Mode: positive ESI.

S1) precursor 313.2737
57.070 (92, C4H9+), 67.055 (41, C5H7+), 69.070 (55, C5H9+), 71.086 (100, C5H11+), 81.070 (96, C6H9+), 83.086 (60, C6H11+), 95.086 (50, C7H11+), 97.101 (59, C7H13+), 123.117 (48, C9H15+ loss of C10H22O3), 141.128 (54, C9H17O+ loss of C10H20O2)
-> The ion is C19H37O3+. Likely class: Fatty Acyls. Confidence 1.00. tR 412 s.

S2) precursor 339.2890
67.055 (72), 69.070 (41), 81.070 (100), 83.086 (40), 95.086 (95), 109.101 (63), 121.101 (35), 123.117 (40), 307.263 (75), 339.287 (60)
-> Not annotated. tR 425 s.

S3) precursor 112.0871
54.034 (8, C3H4N+ loss of C2H6N2), 68.050 (7, C4H6N+ loss of CH4N2), 69.045 (7, C3H5N2+ loss of C2H5N), 70.065 (40, C4H8N+ loss of CH2N2), 71.061 (16, C3H7N2+ loss of C2H3N), 83.061 (70, C4H7N2+ loss of CH3N), 85.076 (10, C4H9N2+ loss of HCN), 95.060 (18, C5H7N2+ loss of NH3), 96.081 (13), 112.087 (100, C5H10N3+ precursor)
-> The ion is C5H10N3+. Confidence 1.00. tR 429 s.

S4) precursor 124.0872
56.050 (1, C3H6N+ loss of C3H4N2), 68.050 (1, C4H6N+ loss of C2H4N2), 81.045 (7, C4H5N2+ loss of C2H5N), 82.053 (10), 83.061 (17, C4H7N2+ loss of C2H3N), 84.045 (6), 96.068 (1), 97.076 (1, C5H9N2+ loss of HCN), 107.061 (4, C6H7N2+ loss of NH3), 124.087 (100, C6H10N3+ precursor)
-> The ion is C6H10N3+. Confidence 1.00. tR 429 s.

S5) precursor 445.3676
55.055 (5, C4H7+), 69.070 (14, C5H9+), 83.086 (10, C6H11+), 97.101 (6, C7H13+), 149.096 (7, C10H13O+), 163.112 (7, C11H15O+), 165.091 (100, C10H13O2+), 166.094 (12), 191.107 (7, C12H15O2+), 205.123 (9, C13H17O2+)
-> The ion is C29H49O3+. Likely class: Prenol lipids. Confidence 1.00. tR 416 s.

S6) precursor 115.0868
55.055 (10, C4H7+ loss of CH4N2O), 56.050 (32, C3H6N+ loss of C2H5NO), 58.066 (9, C3H8N+ loss of C2H3NO), 59.037 (13), 70.065 (51, C4H8N+ loss of CH3NO), 72.081 (64, C4H10N+ loss of HNCO), 73.076 (100, C3H9N2+ loss of C2H2O), 97.076 (34, C5H9N2+ loss of H2O), 98.096 (15), 115.087 (20, C5H11N2O+ precursor)
-> C5H11N2O+; most likely C5H10N2O as [M+H]+. No structure assigned. Confidence 0.91. tR 433 s.

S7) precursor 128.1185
59.061 (21, C2H7N2+ loss of C4H7N), 60.045 (8), 70.065 (55, C4H8N+ loss of C2H6N2), 72.081 (3), 83.061 (6, C4H7N2+ loss of C2H7N), 84.081 (3), 85.076 (40, C4H9N2+ loss of C2H5N), 111.092 (100, C6H11N2+ loss of NH3), 112.095 (7), 128.119 (14, C6H14N3+ precursor)
-> The ion is C6H14N3+. Confidence 1.00. tR 439 s.
Possible structures for C6H13N3 [M+H]+ (probability): 2-(2-methyl-4,5-dihydroimidazol-1-yl)ethanamine, CC1=NCCN1CCN, p=0.10; other, p=0.90

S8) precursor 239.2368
57.070 (100, C4H9+ loss of C12H22O), 69.070 (26, C5H9+ loss of C11H22O), 71.086 (77, C5H11+ loss of C11H20O), 81.070 (36, C6H9+ loss of C10H22O), 83.086 (26, C6H11+ loss of C10H20O), 85.101 (45, C6H13+ loss of C10H18O), 89.060 (68), 95.086 (62, C7H11+ loss of C9H20O), 100.112 (26), 133.086 (24)
-> The ion is C16H31O+. Confidence 0.97. tR 420 s.

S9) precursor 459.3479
69.070 (9, C5H9+), 81.070 (11, C6H9+), 95.086 (11, C7H11+), 109.101 (8, C8H13+), 149.096 (12, C10H13O+), 165.091 (100, C10H13O2+), 166.094 (11), 177.091 (8, C11H13O2+), 191.107 (9, C12H15O2+), 205.123 (13, C13H17O2+)
-> The ion is C29H47O4+. Likely class: Prenol lipids. Confidence 1.00. tR 399 s.

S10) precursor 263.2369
67.055 (53, C5H7+ loss of C13H24O), 81.070 (84, C6H9+ loss of C12H22O), 95.086 (88, C7H11+ loss of C11H20O), 109.101 (53, C8H13+ loss of C10H18O), 121.101 (25, C9H13+ loss of C9H18O), 123.117 (23, C9H15+ loss of C9H16O), 133.101 (22, C10H13+ loss of C8H18O), 135.117 (22, C10H15+ loss of C8H16O), 245.226 (57, C18H29+ loss of H2O), 263.237 (100, C18H31O+ precursor)
-> The ion is C18H31O+. Likely class: Fatty Acyls. Confidence 1.00. tR 400 s.

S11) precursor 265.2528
69.070 (33, C5H9+ loss of C13H24O), 81.070 (35, C6H9+ loss of C12H24O), 83.086 (39, C6H11+ loss of C12H22O), 95.086 (38, C7H11+ loss of C11H22O), 97.101 (30, C7H13+ loss of C11H20O), 109.101 (27, C8H13+ loss of C10H20O), 121.101 (54, C9H13+ loss of C9H20O), 135.117 (36, C10H15+ loss of C8H18O), 247.242 (28, C18H31+ loss of H2O), 265.253 (100, C18H33O+ precursor)
-> The ion is C18H33O+. Likely class: Fatty Acyls. Confidence 1.00. tR 397 s.

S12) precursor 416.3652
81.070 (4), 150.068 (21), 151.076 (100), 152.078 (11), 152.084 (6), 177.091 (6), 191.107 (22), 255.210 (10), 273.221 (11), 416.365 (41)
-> Unassigned. tR 427 s.

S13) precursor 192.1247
109.076 (43, C6H9N2+ loss of C3H5N3), 110.071 (50, C5H8N3+ loss of C4H6N2), 111.092 (39, C6H11N2+ loss of C3H3N3), 112.087 (40, C5H10N3+ loss of C4H4N2), 136.087 (40, C7H10N3+ loss of C2H4N2), 149.082 (85, C7H9N4+ loss of C2H5N), 150.103 (46, C8H12N3+ loss of CH2N2), 151.098 (84, C7H11N4+ loss of C2H3N), 175.098 (36, C9H11N4+ loss of NH3), 192.125 (100, C9H14N5+ precursor)
-> The ion is C9H14N5+. Confidence 0.96. tR 441 s.

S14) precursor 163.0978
54.034 (33, C3H4N+ loss of C5H7N3), 81.045 (36, C4H5N2+ loss of C4H6N2), 82.053 (45), 83.061 (11, C4H7N2+ loss of C4H4N2), 97.076 (18, C5H9N2+ loss of C3H2N2), 122.071 (100, C6H8N3+ loss of C2H3N), 123.079 (50, C6H9N3+•), 124.087 (12, C6H10N3+ loss of C2HN), 136.087 (34, C7H10N3+ loss of HCN), 163.098 (74, C8H11N4+ precursor)
-> The ion is C8H11N4+. Confidence 1.00. tR 433 s.

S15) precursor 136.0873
68.050 (28, C4H6N+ loss of C3H4N2), 93.045 (14, C5H5N2+ loss of C2H5N), 95.060 (75, C5H7N2+ loss of C2H3N), 96.056 (36, C4H6N3+ loss of C3H4), 96.068 (36), 109.076 (48, C6H9N2+ loss of HCN), 110.071 (12, C5H8N3+ loss of C2H2), 111.055 (67), 134.072 (14), 136.087 (100, C7H10N3+ precursor)
-> The ion is C7H10N3+. Confidence 0.94. tR 412 s.

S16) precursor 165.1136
59.061 (9, C2H7N2+ loss of C6H6N2), 83.060 (19, C4H7N2+ loss of C4H6N2), 107.061 (15, C6H7N2+ loss of C2H6N2), 120.081 (11), 123.079 (9), 124.087 (100, C6H10N3+ loss of C2H3N), 125.071 (10), 125.082 (25, C5H9N4+ loss of C3H4), 148.087 (23, C8H10N3+ loss of NH3), 165.114 (26, C8H13N4+ precursor)
-> The ion is C8H13N4+. Confidence 1.00. tR 407 s.

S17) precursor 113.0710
54.034 (14, C3H4N+ loss of C2H5NO), 69.045 (13, C3H5N2+ loss of C2H4O), 70.065 (29, C4H8N+ loss of HNCO), 72.081 (9), 83.060 (100, C4H7N2+ loss of CH2O), 89.002 (11), 95.060 (21, C5H7N2+ loss of H2O), 96.081 (21), 97.076 (10), 113.071 (38, C5H9N2O+ precursor)
-> C5H9N2O+; most likely C5H8N2O as [M+H]+. No structure assigned. Confidence 0.77. tR 412 s.

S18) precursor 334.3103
55.055 (5, C4H7+), 57.070 (12, C4H9+), 67.055 (10, C5H7+), 69.070 (7, C5H9+), 81.070 (10, C6H9+), 83.086 (4, C6H11+), 93.070 (3, C7H9+), 95.086 (11, C7H11+), 109.101 (6, C8H13+), 334.310 (100, C22H40NO+ precursor)
-> The ion is C22H40NO+. Likely class: Fatty Acyls. Confidence 1.00. tR 423 s.

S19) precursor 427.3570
69.070 (28, C5H9+), 81.070 (7, C6H9+), 83.086 (13, C6H11+), 149.096 (8, C10H13O+), 163.112 (7, C11H15O+), 165.091 (100, C10H13O2+), 166.094 (12), 177.091 (7, C11H13O2+), 191.107 (7, C12H15O2+), 205.123 (11, C13H17O2+)
-> The ion is C29H47O2+. Likely class: Prenol lipids. Confidence 0.99. tR 408 s.

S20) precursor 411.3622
81.070 (41, C6H9+), 95.086 (100, C7H11+), 107.086 (40, C8H11+), 109.101 (99, C8H13+), 119.086 (38, C9H11+), 121.101 (37, C9H13+), 135.117 (40, C10H15+), 161.132 (41, C12H17+), 175.148 (38, C13H19+), 203.180 (39, C15H23+)
-> The ion is C29H47O+. Confidence 0.98. tR 407 s.

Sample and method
Organism or sample type: Homo sapiens
Mass spectrometer: Q Exactive
Study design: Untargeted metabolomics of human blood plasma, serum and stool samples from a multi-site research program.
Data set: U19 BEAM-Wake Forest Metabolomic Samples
